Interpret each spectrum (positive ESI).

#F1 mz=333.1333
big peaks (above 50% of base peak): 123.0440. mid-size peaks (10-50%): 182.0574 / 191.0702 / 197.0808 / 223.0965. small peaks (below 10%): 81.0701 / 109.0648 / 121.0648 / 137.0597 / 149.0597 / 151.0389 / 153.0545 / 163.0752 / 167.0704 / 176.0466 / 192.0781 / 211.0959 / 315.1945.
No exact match. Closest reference: 3-(2-Hydroxy-3,4-dimethoxyphenyl)-7-chromanol, COc1ccc(C2COc3cc(O)ccc3C2)c(O)c1OC ([M+H]+ 303.1227), shifted by +30.0106 (+CH2O). Formula C18H20O6, [M+H]+. Treat the relationship as a lead only. Eluted at 4.5 min.
Peak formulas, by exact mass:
  223.0965 = C12H15O4+ loss of C6H6O2
  211.0959 = C11H15O4+ loss of C7H6O2
  197.0808 = C10H13O4+ loss of C8H8O2
  191.0702 = C11H11O3+ loss of C7H10O3
  182.0574 = C9H10O4+•
  167.0704 = C9H11O3+ loss of C9H10O3
  163.0752 = C10H11O2+ loss of C8H10O4
  153.0545 = C8H9O3+ loss of C10H12O3
  151.0389 = C8H7O3+ loss of C10H14O3
  149.0597 = C9H9O2+ loss of C9H12O4
  137.0597 = C8H9O2+ loss of C10H12O4
  123.0440 = C7H7O2+
  121.0648 = C8H9O+
  109.0648 = C7H9O+
  81.0701 = C6H9+

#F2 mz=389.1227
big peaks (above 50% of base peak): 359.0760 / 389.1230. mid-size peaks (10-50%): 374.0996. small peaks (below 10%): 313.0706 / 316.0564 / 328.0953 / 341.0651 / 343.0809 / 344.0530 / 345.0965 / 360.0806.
C20H21O8+; most likely C20H20O8 as [M+H]+. No structure assigned. Confidence 0.97. Eluted at 4.6 min.
Peak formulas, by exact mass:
  389.1230 = C20H21O8+ precursor
  374.0996 = C19H18O8+•
  359.0760 = C18H15O8+ loss of C2H6
  341.0651 = C18H13O7+ loss of C2H8O
  313.0706 = C17H13O6+ loss of C3H8O2

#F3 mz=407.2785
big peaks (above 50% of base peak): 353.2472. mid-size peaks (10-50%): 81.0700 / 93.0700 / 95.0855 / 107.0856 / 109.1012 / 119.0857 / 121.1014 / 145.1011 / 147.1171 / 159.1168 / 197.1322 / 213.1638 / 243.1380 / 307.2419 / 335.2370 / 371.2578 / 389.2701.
3-alpha-7-beta-12-keto, C24H38O5, [M+H]+, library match (level 2). SMILES CC(CCC(=O)O)C1CCC2C3C(O)CC4CC(O)CCC4(C)C3CC(=O)C12C. Eluted at 4.6 min.
Peak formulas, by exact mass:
  371.2578 = C24H35O3+ loss of 2 H2O
  353.2472 = C24H33O2+ loss of 3 H2O
  335.2370 = C24H31O+ loss of H8O4
  307.2419 = C23H31+ loss of CH8O5
  213.1638 = C16H21+ loss of C8H18O5
  197.1322 = C15H17+
  159.1168 = C12H15+
  147.1171 = C11H15+
  145.1011 = C11H13+
  121.1014 = C9H13+
  119.0857 = C9H11+
  109.1012 = C8H13+
  107.0856 = C8H11+
  95.0855 = C7H11+
  93.0700 = C7H9+
  81.0700 = C6H9+

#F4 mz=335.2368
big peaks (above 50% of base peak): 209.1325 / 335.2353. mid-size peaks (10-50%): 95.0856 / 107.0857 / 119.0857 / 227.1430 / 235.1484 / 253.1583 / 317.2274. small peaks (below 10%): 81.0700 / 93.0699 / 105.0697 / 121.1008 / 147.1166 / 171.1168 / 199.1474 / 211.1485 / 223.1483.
Best ion formula, uncertain: C24H31O+. Possibly formed in the source. Confidence 0.85. Eluted at 4.7 min.
Peak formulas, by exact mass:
  335.2353 = C24H31O+ precursor
  253.1583 = C18H21O+ loss of C6H10
  235.1484 = C18H19+ loss of C6H12O
  227.1430 = C16H19O+ loss of C8H12
  223.1483 = C17H19+ loss of C7H12O
  211.1485 = C16H19+ loss of C8H12O
  209.1325 = C16H17+ loss of C8H14O
  199.1474 = C15H19+ loss of C9H12O
  171.1168 = C13H15+ loss of C11H16O
  147.1166 = C11H15+ loss of C13H16O
  121.1008 = C9H13+
  119.0857 = C9H11+
  107.0857 = C8H11+
  105.0697 = C8H9+
  95.0856 = C7H11+
  93.0699 = C7H9+
  81.0700 = C6H9+

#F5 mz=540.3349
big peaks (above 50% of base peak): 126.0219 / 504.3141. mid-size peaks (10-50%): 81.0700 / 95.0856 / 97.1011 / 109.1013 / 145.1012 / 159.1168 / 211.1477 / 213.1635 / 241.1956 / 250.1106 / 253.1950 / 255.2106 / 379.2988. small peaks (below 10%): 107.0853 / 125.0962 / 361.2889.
The ion is C29H50NO6S+. Confidence 0.99. Eluted at 4.7 min.
Possible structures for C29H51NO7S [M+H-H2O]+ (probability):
  CC(CCCC(C)C1CCC2C3C(O)CC4CC(O)CCC4(C)C3CC(O)C12C)C(=O)NCCS(=O)(=O)O: 0.26
  other: 0.74
Peak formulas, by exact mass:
  504.3141 = C29H46NO4S+ loss of 2 H2O
  379.2988 = C27H39O+ loss of C2H11NO5S
  361.2889 = C27H37+ loss of C2H13NO6S
  255.2106 = C19H27+
  253.1950 = C19H25+
  250.1106 = C10H20NO4S+
  241.1956 = C18H25+
  213.1635 = C16H21+
  211.1477 = C16H19+
  159.1168 = C12H15+
  145.1012 = C11H13+
  126.0219 = C2H8NO3S+
  125.0962 = C8H13O+
  109.1013 = C8H13+
  107.0853 = C8H11+
  97.1011 = C7H13+
  95.0856 = C7H11+
  81.0700 = C6H9+

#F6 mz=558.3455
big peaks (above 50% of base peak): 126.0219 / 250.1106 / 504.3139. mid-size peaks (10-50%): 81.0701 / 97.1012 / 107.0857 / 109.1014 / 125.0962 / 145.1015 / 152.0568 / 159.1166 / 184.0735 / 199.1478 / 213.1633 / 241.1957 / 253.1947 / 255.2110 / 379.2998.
C29H52NO7S+; most likely C29H51NO7S as [M+H]+. No structure assigned. Confidence 0.94. Eluted at 4.7 min.
Peak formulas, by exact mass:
  504.3139 = C29H46NO4S+ loss of 3 H2O
  379.2998 = C27H39O+ loss of C2H13NO6S
  255.2110 = C19H27+
  253.1947 = C19H25+
  250.1106 = C10H20NO4S+
  241.1957 = C18H25+
  213.1633 = C16H21+
  199.1478 = C15H19+
  184.0735 = C9H12O4+•
  159.1166 = C12H15+
  145.1015 = C11H13+
  126.0219 = C2H8NO3S+
  125.0962 = C8H13O+
  109.1014 = C8H13+
  107.0857 = C8H11+
  97.1012 = C7H13+
  81.0701 = C6H9+

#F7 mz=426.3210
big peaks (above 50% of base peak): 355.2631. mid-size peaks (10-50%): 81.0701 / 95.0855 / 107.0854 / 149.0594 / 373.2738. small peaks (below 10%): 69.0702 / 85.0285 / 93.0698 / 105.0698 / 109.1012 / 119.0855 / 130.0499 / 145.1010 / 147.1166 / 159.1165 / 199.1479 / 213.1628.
Formula C24H40O5, ion [M+NH4]+. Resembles cholic acid (CC(CCC(=O)O)C1CCC2C3C(O)CC4CC(O)CCC4(C)C3CC(O)C12C) but not peak for peak; possibly an isomer. Eluted at 4.7 min.
Peak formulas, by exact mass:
  373.2738 = C24H37O3+ loss of 2 H2O + NH3
  355.2631 = C24H35O2+ loss of H9NO3
  213.1628 = C16H21+
  199.1479 = C15H19+
  159.1165 = C12H15+
  147.1166 = C11H15+
  145.1010 = C11H13+
  119.0855 = C9H11+
  109.1012 = C8H13+
  107.0854 = C8H11+
  105.0698 = C8H9+
  95.0855 = C7H11+
  93.0698 = C7H9+
  81.0701 = C6H9+

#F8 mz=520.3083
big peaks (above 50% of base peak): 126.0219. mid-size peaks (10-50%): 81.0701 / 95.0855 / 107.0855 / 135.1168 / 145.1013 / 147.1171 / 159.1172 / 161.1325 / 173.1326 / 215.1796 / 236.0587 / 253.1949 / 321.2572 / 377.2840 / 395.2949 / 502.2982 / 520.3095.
Best ion formula, uncertain: C29H46NO5S+. Confidence 0.69. Eluted at 4.7 min.
Peak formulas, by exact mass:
  520.3095 = C29H46NO5S+ precursor
  502.2982 = C29H44NO4S+ loss of H2O
  395.2949 = C27H39O2+ loss of C2H7NO3S
  377.2840 = C27H37O+ loss of C2H9NO4S
  321.2572 = C24H33+ loss of C5H13NO5S
  253.1949 = C19H25+
  236.0587 = C8H14NO5S+
  215.1796 = C16H23+
  173.1326 = C13H17+
  161.1325 = C12H17+
  159.1172 = C12H15+
  147.1171 = C11H15+
  145.1013 = C11H13+
  135.1168 = C10H15+
  126.0219 = C2H8NO3S+
  107.0855 = C8H11+
  95.0855 = C7H11+
  81.0701 = C6H9+

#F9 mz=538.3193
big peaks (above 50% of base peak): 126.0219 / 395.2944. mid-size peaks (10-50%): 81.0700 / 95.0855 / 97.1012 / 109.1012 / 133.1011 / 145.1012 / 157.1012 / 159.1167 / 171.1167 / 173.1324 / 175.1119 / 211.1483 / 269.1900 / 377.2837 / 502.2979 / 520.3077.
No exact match. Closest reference: (((3a,4b,7a)-3,4,7-trihydroxy-24-oxocholan-24-yl)amino)ethanesulfonic acid, CC(CCC(=O)NCCS(=O)(=O)O)C1CCC2C3C(O)CC4C(O)C(O)CCC4(C)C3CCC12C ([M+H-2H2O]+ 480.2778), shifted by +58.0419 (+C3H6O). Ion formula C29H48NO6S+. Treat the relationship as a lead only. Eluted at 4.8 min.
Peak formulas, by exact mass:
  395.2944 = C27H39O2+ loss of C2H9NO4S
  377.2837 = C27H37O+ loss of C2H11NO5S
  269.1900 = C19H25O+
  211.1483 = C16H19+
  175.1119 = C12H15O+
  173.1324 = C13H17+
  171.1167 = C13H15+
  159.1167 = C12H15+
  157.1012 = C12H13+
  145.1012 = C11H13+
  133.1011 = C10H13+
  126.0219 = C2H8NO3S+
  109.1012 = C8H13+
  95.0855 = C7H11+
  81.0700 = C6H9+

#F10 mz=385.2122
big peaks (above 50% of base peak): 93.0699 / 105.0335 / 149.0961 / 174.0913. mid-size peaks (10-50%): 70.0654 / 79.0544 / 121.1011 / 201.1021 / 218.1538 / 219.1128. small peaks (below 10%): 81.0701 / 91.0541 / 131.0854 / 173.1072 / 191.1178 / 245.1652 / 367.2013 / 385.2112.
The ion is C22H29N2O4+. Confidence 0.99. Eluted at 4.8 min.
Peak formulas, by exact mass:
  385.2112 = C22H29N2O4+ precursor
  367.2013 = C22H27N2O3+ loss of H2O
  245.1652 = C15H21N2O+ loss of C7H8O3
  219.1128 = C12H15N2O2+ loss of C10H14O2
  218.1538 = C14H20NO+ loss of C8H9NO3
  201.1021 = C12H13N2O+ loss of C10H16O3
  191.1178 = C11H15N2O+ loss of C11H14O3
  174.0913 = C11H12NO+
  149.0961 = C10H13O+
  131.0854 = C10H11+
  121.1011 = C9H13+
  105.0335 = C7H5O+
  93.0699 = C7H9+
  91.0541 = C7H7+
  81.0701 = C6H9+
  79.0544 = C6H7+
  70.0654 = C4H8N+

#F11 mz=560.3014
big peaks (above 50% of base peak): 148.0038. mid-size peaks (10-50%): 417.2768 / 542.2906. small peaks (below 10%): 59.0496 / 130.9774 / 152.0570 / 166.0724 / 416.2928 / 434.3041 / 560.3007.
C29H47NNaO6S+; most likely C29H47NO6S as [M+Na]+. No structure assigned. Confidence 0.94. Eluted at 4.8 min.
Peak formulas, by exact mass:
  560.3007 = C29H47NNaO6S+ precursor
  542.2906 = C29H45NNaO5S+ loss of H2O

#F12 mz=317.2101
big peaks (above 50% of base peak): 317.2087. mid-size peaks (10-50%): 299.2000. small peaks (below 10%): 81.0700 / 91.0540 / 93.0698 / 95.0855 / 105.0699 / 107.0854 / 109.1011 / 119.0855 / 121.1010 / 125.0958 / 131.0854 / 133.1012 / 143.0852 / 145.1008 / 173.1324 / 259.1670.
No confident match or formula. Eluted at 4.9 min.

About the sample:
Source given for the study: environmental samples
Instrument: Q Exactive
Sample: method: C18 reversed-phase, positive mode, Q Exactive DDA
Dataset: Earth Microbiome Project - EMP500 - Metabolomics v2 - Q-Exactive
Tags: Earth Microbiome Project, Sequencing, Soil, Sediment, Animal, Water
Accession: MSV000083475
